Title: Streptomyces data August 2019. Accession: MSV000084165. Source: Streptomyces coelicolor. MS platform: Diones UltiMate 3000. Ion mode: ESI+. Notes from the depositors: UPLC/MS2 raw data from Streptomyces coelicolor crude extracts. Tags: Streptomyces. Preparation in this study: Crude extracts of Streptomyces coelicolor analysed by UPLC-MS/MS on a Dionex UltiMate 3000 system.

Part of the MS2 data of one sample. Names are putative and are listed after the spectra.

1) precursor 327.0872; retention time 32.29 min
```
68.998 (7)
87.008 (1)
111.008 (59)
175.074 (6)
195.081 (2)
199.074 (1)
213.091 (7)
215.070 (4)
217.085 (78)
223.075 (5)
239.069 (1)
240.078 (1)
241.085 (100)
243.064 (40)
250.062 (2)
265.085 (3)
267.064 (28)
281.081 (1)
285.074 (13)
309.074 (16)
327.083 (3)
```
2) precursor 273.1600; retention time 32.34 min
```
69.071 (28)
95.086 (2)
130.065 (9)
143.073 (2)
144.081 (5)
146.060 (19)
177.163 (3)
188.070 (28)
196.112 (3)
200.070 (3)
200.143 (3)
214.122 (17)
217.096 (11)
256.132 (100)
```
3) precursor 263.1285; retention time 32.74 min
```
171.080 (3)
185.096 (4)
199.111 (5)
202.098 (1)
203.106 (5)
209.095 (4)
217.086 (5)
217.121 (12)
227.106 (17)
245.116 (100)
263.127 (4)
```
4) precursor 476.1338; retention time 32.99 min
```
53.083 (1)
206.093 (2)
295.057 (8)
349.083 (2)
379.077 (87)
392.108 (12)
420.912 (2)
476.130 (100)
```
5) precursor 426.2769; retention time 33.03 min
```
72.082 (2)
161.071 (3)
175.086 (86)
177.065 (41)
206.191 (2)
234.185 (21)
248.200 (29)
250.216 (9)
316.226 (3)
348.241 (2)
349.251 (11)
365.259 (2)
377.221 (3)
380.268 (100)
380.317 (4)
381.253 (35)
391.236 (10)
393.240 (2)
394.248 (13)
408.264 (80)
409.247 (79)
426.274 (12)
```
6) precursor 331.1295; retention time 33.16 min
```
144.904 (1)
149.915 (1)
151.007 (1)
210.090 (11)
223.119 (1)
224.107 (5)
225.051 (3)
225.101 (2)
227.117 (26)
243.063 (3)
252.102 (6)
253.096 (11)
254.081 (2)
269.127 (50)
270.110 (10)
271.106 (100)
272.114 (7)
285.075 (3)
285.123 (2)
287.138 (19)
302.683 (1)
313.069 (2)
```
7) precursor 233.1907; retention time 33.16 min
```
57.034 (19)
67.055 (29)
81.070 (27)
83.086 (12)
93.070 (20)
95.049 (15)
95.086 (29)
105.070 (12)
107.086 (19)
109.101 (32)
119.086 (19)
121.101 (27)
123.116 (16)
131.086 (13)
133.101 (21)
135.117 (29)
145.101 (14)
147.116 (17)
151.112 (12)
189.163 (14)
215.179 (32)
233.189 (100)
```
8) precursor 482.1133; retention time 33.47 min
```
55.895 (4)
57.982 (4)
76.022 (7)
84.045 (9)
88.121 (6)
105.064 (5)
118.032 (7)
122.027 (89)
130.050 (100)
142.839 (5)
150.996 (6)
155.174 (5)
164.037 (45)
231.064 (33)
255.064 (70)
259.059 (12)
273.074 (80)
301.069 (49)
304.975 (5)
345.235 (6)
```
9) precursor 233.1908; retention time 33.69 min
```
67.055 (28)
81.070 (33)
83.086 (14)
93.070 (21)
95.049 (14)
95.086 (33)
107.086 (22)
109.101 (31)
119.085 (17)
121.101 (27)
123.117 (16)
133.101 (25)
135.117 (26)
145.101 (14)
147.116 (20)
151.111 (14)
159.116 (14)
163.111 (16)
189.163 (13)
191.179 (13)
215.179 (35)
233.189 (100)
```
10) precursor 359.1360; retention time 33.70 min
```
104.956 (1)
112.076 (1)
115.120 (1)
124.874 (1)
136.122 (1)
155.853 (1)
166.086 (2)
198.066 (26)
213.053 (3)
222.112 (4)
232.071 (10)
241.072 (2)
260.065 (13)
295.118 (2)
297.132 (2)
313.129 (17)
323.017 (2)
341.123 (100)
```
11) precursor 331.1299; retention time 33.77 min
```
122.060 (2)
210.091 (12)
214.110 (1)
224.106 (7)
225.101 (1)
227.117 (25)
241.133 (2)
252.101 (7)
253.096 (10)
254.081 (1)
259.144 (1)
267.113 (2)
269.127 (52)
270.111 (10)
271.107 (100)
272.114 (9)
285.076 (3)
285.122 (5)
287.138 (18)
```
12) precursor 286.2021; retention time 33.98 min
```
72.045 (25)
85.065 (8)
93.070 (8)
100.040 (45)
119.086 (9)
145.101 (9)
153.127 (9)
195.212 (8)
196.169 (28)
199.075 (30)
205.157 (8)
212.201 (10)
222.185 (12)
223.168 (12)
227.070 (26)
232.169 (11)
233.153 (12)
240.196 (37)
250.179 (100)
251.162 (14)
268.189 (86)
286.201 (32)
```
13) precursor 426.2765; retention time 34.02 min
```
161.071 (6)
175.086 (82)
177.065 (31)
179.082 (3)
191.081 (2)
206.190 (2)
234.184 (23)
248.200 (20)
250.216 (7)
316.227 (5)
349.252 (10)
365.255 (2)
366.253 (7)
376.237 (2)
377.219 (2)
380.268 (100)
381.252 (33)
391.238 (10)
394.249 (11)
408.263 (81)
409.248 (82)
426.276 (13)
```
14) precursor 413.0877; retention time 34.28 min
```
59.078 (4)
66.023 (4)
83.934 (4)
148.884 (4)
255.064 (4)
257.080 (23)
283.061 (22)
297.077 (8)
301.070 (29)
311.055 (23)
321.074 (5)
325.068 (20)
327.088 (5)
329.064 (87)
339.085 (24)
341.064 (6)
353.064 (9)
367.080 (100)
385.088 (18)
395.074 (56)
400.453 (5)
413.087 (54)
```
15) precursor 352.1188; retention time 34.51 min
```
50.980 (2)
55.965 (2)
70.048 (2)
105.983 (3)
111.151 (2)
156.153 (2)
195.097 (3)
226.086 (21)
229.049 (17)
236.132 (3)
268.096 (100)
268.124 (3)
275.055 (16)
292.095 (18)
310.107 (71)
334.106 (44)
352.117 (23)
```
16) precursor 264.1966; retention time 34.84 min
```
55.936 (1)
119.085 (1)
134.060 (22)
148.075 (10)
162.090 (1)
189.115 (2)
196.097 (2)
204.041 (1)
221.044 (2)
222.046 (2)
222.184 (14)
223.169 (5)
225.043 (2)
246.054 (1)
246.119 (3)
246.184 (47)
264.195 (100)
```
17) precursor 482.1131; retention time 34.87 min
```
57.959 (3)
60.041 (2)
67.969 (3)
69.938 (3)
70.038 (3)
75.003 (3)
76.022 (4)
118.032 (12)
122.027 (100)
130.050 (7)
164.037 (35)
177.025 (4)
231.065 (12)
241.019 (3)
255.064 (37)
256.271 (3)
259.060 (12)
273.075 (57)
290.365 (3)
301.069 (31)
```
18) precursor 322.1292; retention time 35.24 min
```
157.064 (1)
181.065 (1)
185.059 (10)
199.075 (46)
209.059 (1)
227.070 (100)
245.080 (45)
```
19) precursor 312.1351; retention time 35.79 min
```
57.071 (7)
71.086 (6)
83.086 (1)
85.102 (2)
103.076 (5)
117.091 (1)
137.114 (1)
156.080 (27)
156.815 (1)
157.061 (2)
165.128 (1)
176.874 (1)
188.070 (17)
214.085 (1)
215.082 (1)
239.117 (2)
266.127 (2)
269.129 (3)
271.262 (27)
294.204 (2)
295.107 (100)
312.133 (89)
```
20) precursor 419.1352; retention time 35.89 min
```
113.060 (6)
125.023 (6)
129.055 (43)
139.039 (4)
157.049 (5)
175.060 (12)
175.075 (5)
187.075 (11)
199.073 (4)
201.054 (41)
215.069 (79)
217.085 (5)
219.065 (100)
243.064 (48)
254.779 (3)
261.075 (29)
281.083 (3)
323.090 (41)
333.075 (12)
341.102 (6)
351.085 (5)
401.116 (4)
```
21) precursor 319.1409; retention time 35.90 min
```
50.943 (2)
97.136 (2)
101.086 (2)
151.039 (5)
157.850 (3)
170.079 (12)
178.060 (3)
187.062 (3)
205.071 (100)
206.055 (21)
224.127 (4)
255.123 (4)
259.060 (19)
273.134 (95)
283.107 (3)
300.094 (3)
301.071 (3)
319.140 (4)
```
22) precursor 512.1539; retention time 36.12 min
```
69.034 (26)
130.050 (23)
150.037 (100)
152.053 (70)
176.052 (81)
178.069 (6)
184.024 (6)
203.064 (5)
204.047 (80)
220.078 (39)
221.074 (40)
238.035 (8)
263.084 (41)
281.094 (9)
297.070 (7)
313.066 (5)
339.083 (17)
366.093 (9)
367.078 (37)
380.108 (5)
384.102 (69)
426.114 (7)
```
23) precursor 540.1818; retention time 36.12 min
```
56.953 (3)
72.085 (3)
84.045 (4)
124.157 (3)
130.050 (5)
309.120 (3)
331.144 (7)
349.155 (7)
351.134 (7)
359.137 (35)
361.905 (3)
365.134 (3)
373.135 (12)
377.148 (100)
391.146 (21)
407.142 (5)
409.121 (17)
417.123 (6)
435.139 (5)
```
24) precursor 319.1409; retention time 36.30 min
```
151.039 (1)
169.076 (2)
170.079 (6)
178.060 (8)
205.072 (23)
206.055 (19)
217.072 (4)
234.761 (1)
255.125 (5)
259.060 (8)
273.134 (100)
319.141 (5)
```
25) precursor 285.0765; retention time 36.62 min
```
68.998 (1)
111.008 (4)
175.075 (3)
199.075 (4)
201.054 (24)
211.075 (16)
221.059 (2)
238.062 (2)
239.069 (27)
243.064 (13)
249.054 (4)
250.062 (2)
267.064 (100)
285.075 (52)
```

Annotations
1 (327.0872): Ion C18H15O6+, likely [M+H]+ of C18H14O6; structure open. (p = 0.96).
Chance of each structure for C18H14O6 [M+H]+: 0.21 Huanglongmycin B, CC(=O)Cc1cc(=O)c2c(Cc3cc(O)cc(=O)o3)cccc2o1; 0.79 not listed
Peak assignments: 327.083 = C18H15O6+ (precursor); 309.074 = C18H13O5+ (loss of H2O); 285.074 = C16H13O5+ (loss of C2H2O); 267.064 = C16H11O4+ (loss of C2H4O2); 243.064 = C14H11O4+ (loss of C4H4O2); 241.085 = C15H13O3+ (loss of C3H2O3); 223.075 = C15H11O2+; 213.091 = C14H13O2+; 175.074 = C11H11O2+; 111.008 = C5H3O3+; 68.998 = C3HO2+
2 (273.1600): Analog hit: Tryptophan butyl ester | CCCCOC(=O)C(N)Cc1c[nH]c2ccccc12 | [M+H]+ | delta +12.0000 | +C. Formula C16H20N2O2, [M+H]+. Treat the relationship as a lead only.
Peak assignments: 256.132 = C16H18NO2+ (loss of NH3); 214.122 = C14H16NO+ (loss of C2H5NO); 200.070 = C12H10NO2+ (loss of C4H11N); 188.070 = C11H10NO2+ (loss of C5H11N); 146.060 = C9H8NO+; 144.081 = C10H10N+; 130.065 = C9H8N+; 69.071 = C5H9+
3 (263.1285): Ion C15H19O4+, likely [M+H]+ of C15H18O4; structure open.
Peak assignments: 263.127 = C15H19O4+ (precursor); 245.116 = C15H17O3+ (loss of H2O); 227.106 = C15H15O2+ (loss of 2 H2O); 217.121 = C14H17O2+ (loss of CH2O2); 217.086 = C13H13O3+ (loss of C2H6O); 203.106 = C13H15O2+ (loss of C2H4O2); 199.111 = C14H15O+ (loss of CH2O2 + H2O)
4 (476.1338): No confident match or formula.
5 (426.2769): Ion formula C25H36N3O3+; adduct and structure open. (p = 1.00).
Peak assignments: 426.274 = C25H36N3O3+ (precursor); 409.247 = C25H33N2O3+ (loss of NH3); 408.264 = C25H34N3O2+ (loss of H2O); 394.248 = C24H32N3O2+ (loss of CH4O); 391.236 = C25H31N2O2+ (loss of H2O + NH3); 381.253 = C24H33N2O2+ (loss of CH3NO); 380.268 = C24H34N3O+ (loss of CH2O2); 250.216 = C16H28NO+; 248.200 = C16H26NO+; 234.185 = C15H24NO+; 177.065 = C9H9N2O2+; 175.086 = C10H11N2O+
6 (331.1295): Ion C17H19N2O5+, likely [M+H]+ of C17H18N2O5; structure open.
Peak assignments: 287.138 = C16H19N2O3+ (loss of CO2); 271.106 = C15H15N2O3+ (loss of C2H4O2); 269.127 = C16H17N2O2+ (loss of CH2O3); 253.096 = C15H13N2O2+ (loss of C2H6O3); 252.102 = C16H14NO2+ (loss of CH5NO3); 227.117 = C14H15N2O+; 224.107 = C15H14NO+; 210.090 = C14H12NO+
7 (233.1907): Ion formula C16H25O+; adduct and structure open. (p = 1.00).
Peak assignments: 233.189 = C16H25O+ (precursor); 215.179 = C16H23+ (loss of H2O); 189.163 = C14H21+ (loss of C2H4O); 151.112 = C10H15O+ (loss of C6H10); 147.116 = C11H15+ (loss of C5H10O); 145.101 = C11H13+ (loss of C5H12O); 135.117 = C10H15+ (loss of C6H10O); 133.101 = C10H13+; 131.086 = C10H11+; 123.116 = C9H15+; 121.101 = C9H13+; 119.086 = C9H11+; 109.101 = C8H13+; 107.086 = C8H11+; 105.070 = C8H9+; 95.086 = C7H11+; 95.049 = C6H7O+; 93.070 = C7H9+; 83.086 = C6H11+; 81.070 = C6H9+; 67.055 = C5H7+; 57.034 = C3H5O+
8 (482.1133): Ion C21H24NO10S+, likely [M+H]+ of C21H23NO10S; structure open.
Chance of each structure for C21H23NO10S [M+H]+: 0.19 CC(=O)NC(CSC12CC(CC(=O)O)OC(C)C1(O)C(=O)c1c(O)cccc1C2=O)C(=O)O; 0.81 not listed
Peak assignments: 273.074 = C15H13O5+; 259.059 = C14H11O5+; 255.064 = C15H11O4+; 231.064 = C13H11O4+; 164.037 = C5H10NO3S+; 130.050 = C5H8NO3+; 122.027 = C3H8NO2S+; 118.032 = C4H8NOS+; 84.045 = C4H6NO+; 76.022 = C2H6NS+
9 (233.1908): Ion formula C16H25O+; adduct and structure open.
Peak assignments: 233.189 = C16H25O+ (precursor); 215.179 = C16H23+ (loss of H2O); 191.179 = C14H23+ (loss of C2H2O); 189.163 = C14H21+ (loss of C2H4O); 163.111 = C11H15O+ (loss of C5H10); 159.116 = C12H15+ (loss of C4H10O); 151.111 = C10H15O+ (loss of C6H10); 147.116 = C11H15+ (loss of C5H10O); 145.101 = C11H13+ (loss of C5H12O); 135.117 = C10H15+ (loss of C6H10O); 133.101 = C10H13+; 123.117 = C9H15+; 121.101 = C9H13+; 119.085 = C9H11+; 109.101 = C8H13+; 107.086 = C8H11+; 95.086 = C7H11+; 95.049 = C6H7O+; 93.070 = C7H9+; 83.086 = C6H11+; 81.070 = C6H9+; 67.055 = C5H7+
10 (359.1360): Ion C17H19N4O5+, likely [M+H]+ of C17H18N4O5; structure open. (p = 0.98).
Peak assignments: 341.123 = C17H17N4O4+ (loss of H2O); 313.129 = C16H17N4O3+ (loss of CH2O2); 260.065 = C12H10N3O4+ (loss of C5H9NO); 232.071 = C11H10N3O3+; 222.112 = C12H16NO3+; 198.066 = C11H8N3O+
11 (331.1299): Ion C17H19N2O5+, likely [M+H]+ of C17H18N2O5; structure open.
Peak assignments: 287.138 = C16H19N2O3+ (loss of CO2); 285.122 = C16H17N2O3+ (loss of CH2O2); 271.107 = C15H15N2O3+ (loss of C2H4O2); 270.111 = C16H16NO3+ (loss of CH3NO2); 269.127 = C16H17N2O2+ (loss of CH2O3); 253.096 = C15H13N2O2+ (loss of C2H6O3); 252.101 = C16H14NO2+ (loss of CH5NO3); 227.117 = C14H15N2O+; 224.106 = C15H14NO+; 210.091 = C14H12NO+
12 (286.2021): Ion formula C15H28NO4+; adduct and structure open. (p = 1.00).
Peak assignments: 286.201 = C15H28NO4+ (precursor); 268.189 = C15H26NO3+ (loss of H2O); 251.162 = C15H23O3+ (loss of H2O + NH3); 250.179 = C15H24NO2+ (loss of 2 H2O); 240.196 = C14H26NO2+ (loss of CH2O2); 233.153 = C15H21O2+ (loss of 2 H2O + NH3); 232.169 = C15H22NO+ (loss of 3 H2O); 223.168 = C14H23O2+ (loss of CH5NO2); 222.185 = C14H24NO+ (loss of CH2O2 + H2O); 212.201 = C13H26NO+ (loss of C2H2O3); 205.157 = C14H21O+ (loss of CH7NO3); 196.169 = C12H22NO+ (loss of C3H6O3); 195.212 = C14H27+ (loss of CHNO4); 153.127 = C10H17O+; 145.101 = C11H13+; 119.086 = C9H11+; 100.040 = C4H6NO2+; 93.070 = C7H9+; 85.065 = C5H9O+; 72.045 = C3H6NO+
13 (426.2765): Ion formula C25H36N3O3+; adduct and structure open.
Peak assignments: 426.276 = C25H36N3O3+ (precursor); 409.248 = C25H33N2O3+ (loss of NH3); 408.263 = C25H34N3O2+ (loss of H2O); 394.249 = C24H32N3O2+ (loss of CH4O); 391.238 = C25H31N2O2+ (loss of H2O + NH3); 381.252 = C24H33N2O2+ (loss of CH3NO); 380.268 = C24H34N3O+ (loss of CH2O2); 366.253 = C23H32N3O+ (loss of C2H4O2); 316.227 = C20H30NO2+; 250.216 = C16H28NO+; 248.200 = C16H26NO+; 234.184 = C15H24NO+; 177.065 = C9H9N2O2+; 175.086 = C10H11N2O+; 161.071 = C9H9N2O+
14 (413.0877): Ion formula C21H17O9+; adduct and structure open.
Peak assignments: 413.087 = C21H17O9+ (precursor); 395.074 = C21H15O8+ (loss of H2O); 367.080 = C20H15O7+ (loss of CH2O2); 353.064 = C19H13O7+ (loss of C2H4O2); 341.064 = C18H13O7+ (loss of C3H4O2); 339.085 = C19H15O6+ (loss of C2H2O3); 329.064 = C17H13O7+ (loss of C4H4O2); 325.068 = C18H13O6+ (loss of C3H4O3); 321.074 = C19H13O5+ (loss of C2H4O4); 311.055 = C17H11O6+; 301.070 = C16H13O6+; 297.077 = C17H13O5+; 283.061 = C16H11O5+; 257.080 = C15H13O4+; 255.064 = C15H11O4+
15 (352.1188): Ion C20H18NO5+, likely [M+H]+ of C20H17NO5; structure open.
Peak assignments: 352.117 = C20H18NO5+ (precursor); 334.106 = C20H16NO4+ (loss of H2O); 310.107 = C18H16NO4+ (loss of C2H2O); 292.095 = C18H14NO3+ (loss of C2H4O2); 268.096 = C16H14NO3+ (loss of C4H4O2); 229.049 = C13H9O4+; 226.086 = C14H12NO2+
16 (264.1966): Ion C16H26NO2+, likely [M+H]+ of C16H25NO2; structure open. (p = 0.96).
Peak assignments: 264.195 = C16H26NO2+ (precursor); 246.184 = C16H24NO+ (loss of H2O); 223.169 = C14H23O2+ (loss of C2H3N); 222.184 = C14H24NO+ (loss of C2H2O); 148.075 = C9H10NO+; 134.060 = C8H8NO+
17 (482.1131): Ion C21H24NO10S+, likely [M+H]+ of C21H23NO10S; structure open. (p = 0.97).
Chance of each structure for C21H23NO10S [M+H]+: 0.19 CC(=O)NC(CSC12CC(CC(=O)O)OC(C)C1(O)C(=O)c1c(O)cccc1C2=O)C(=O)O; 0.81 not listed
Peak assignments: 273.075 = C15H13O5+; 259.060 = C14H11O5+; 255.064 = C15H11O4+; 231.065 = C13H11O4+; 164.037 = C5H10NO3S+; 130.050 = C5H8NO3+; 122.027 = C3H8NO2S+; 118.032 = C4H8NOS+; 76.022 = C2H6NS+
18 (322.1292): Ion C16H20NO6+, likely [M+NH4]+ of C16H16O6; structure open. (p = 0.99).
Peak assignments: 245.080 = C14H13O4+ (loss of C2H7NO2); 227.070 = C14H11O3+ (loss of C2H9NO3); 199.075 = C13H11O2+; 185.059 = C12H9O2+
19 (312.1351): Ion C17H18N3O3+, likely [M+H]+ of C17H17N3O3; structure open. (p = 0.81).
Peak assignments: 312.133 = C17H18N3O3+ (precursor); 295.107 = C17H15N2O3+ (loss of NH3); 188.070 = C11H10NO2+; 156.080 = C11H10N+; 103.076 = C5H11O2+; 71.086 = C5H11+; 57.071 = C4H9+
20 (419.1352): Ion formula C21H23O9+; adduct and structure open. (p = 0.90).
Peak assignments: 351.085 = C20H15O6+ (loss of CH8O3); 341.102 = C19H17O6+ (loss of C2H6O3); 333.075 = C20H13O5+ (loss of CH10O4); 323.090 = C19H15O5+ (loss of C2H8O4); 261.075 = C14H13O5+; 243.064 = C14H11O4+; 219.065 = C12H11O4+; 217.085 = C13H13O3+; 215.069 = C13H11O3+; 201.054 = C12H9O3+; 187.075 = C12H11O2+; 175.075 = C11H11O2+; 175.060 = C7H11O5+; 157.049 = C7H9O4+; 129.055 = C6H9O3+; 125.023 = C6H5O3+; 113.060 = C6H9O2+
21 (319.1409): Ion C15H19N4O4+, likely [M+H]+ of C15H18N4O4; structure open. Class: Carboxylic acids and derivatives.
Chance of each structure for C15H18N4O4 [M+H]+: 0.15 CCC(C)C(NC(=O)c1ccc2nc(C)[nH]c(=O)c2n1)C(=O)O (in silico); 0.85 not listed
Peak assignments: 319.140 = C15H19N4O4+ (precursor); 273.134 = C14H17N4O2+ (loss of CH2O2); 259.060 = C12H9N3O4+•; 206.055 = C9H8N3O3+; 205.071 = C9H9N4O2+; 170.079 = C6H10N4O2+•; 151.039 = C8H7O3+
22 (512.1539): Ion C22H30N3O7S2+, likely [M+H]+ of C22H29N3O7S2; structure open. Class: Carboxylic acids and derivatives. (p = 0.93).
Peak assignments: 426.114 = C18H24N3O5S2+ (loss of C4H6O2); 380.108 = C17H22N3O3S2+; 367.078 = C16H19N2O4S2+; 366.093 = C16H20N3O3S2+; 339.083 = C15H19N2O3S2+; 281.094 = C13H17N2O3S+; 221.074 = C11H13N2OS+; 220.078 = C12H14NOS+; 204.047 = C11H10NOS+; 203.064 = C11H11N2S+; 176.052 = C10H10NS+; 152.053 = C8H10NS+; 150.037 = C8H8NS+; 130.050 = C5H8NO3+; 69.034 = C4H5O+
23 (540.1818): Ion C27H30N3O7S+, likely [M+H]+ of C27H29N3O7S; structure open.
Peak assignments: 409.121 = C22H21N2O4S+; 407.142 = C23H23N2O3S+; 391.146 = C23H23N2O2S+; 377.148 = C22H21N2O4+; 359.137 = C22H19N2O3+; 351.134 = C20H19N2O4+; 349.155 = C21H21N2O3+; 331.144 = C21H19N2O2+; 130.050 = C5H8NO3+
24 (319.1409): Ion C15H19N4O4+, likely [M+H]+ of C15H18N4O4; structure open. Class: Carboxylic acids and derivatives. (p = 0.98).
Chance of each structure for C15H18N4O4 [M+H]+: 0.15 CCC(C)C(NC(=O)c1ccc2nc(C)[nH]c(=O)c2n1)C(=O)O (in silico); 0.85 not listed
Peak assignments: 319.141 = C15H19N4O4+ (precursor); 273.134 = C14H17N4O2+ (loss of CH2O2); 255.125 = C14H15N4O+ (loss of CH2O2 + H2O); 217.072 = C10H9N4O2+; 206.055 = C9H8N3O3+; 205.072 = C9H9N4O2+; 178.060 = C8H8N3O2+
25 (285.0765): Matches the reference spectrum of 2-(4,5-dihydroxy-2-methylnaphthalen-1-yl)-6-hydroxypyran-4-one. Formula C16H12O5, ion [M+H]+, structure O=c1cc(O)oc(-c2c(C)cc(O)c3c(O)cccc23)c1. Alternative with the same formula: Dehydromutactin (Cc1cc(O)c2c(O)cccc2c1-c1cc(O)cc(=O)o1).
Peak assignments: 285.075 = C16H13O5+ (precursor); 267.064 = C16H11O4+ (loss of H2O); 249.054 = C16H9O3+ (loss of 2 H2O); 243.064 = C14H11O4+ (loss of C2H2O); 239.069 = C15H11O3+ (loss of CH2O2); 221.059 = C15H9O2+ (loss of CH2O2 + H2O); 211.075 = C14H11O2+ (loss of C2H2O3); 201.054 = C12H9O3+ (loss of C4H4O2); 199.075 = C13H11O2+ (loss of C3H2O3); 111.008 = C5H3O3+; 68.998 = C3HO2+
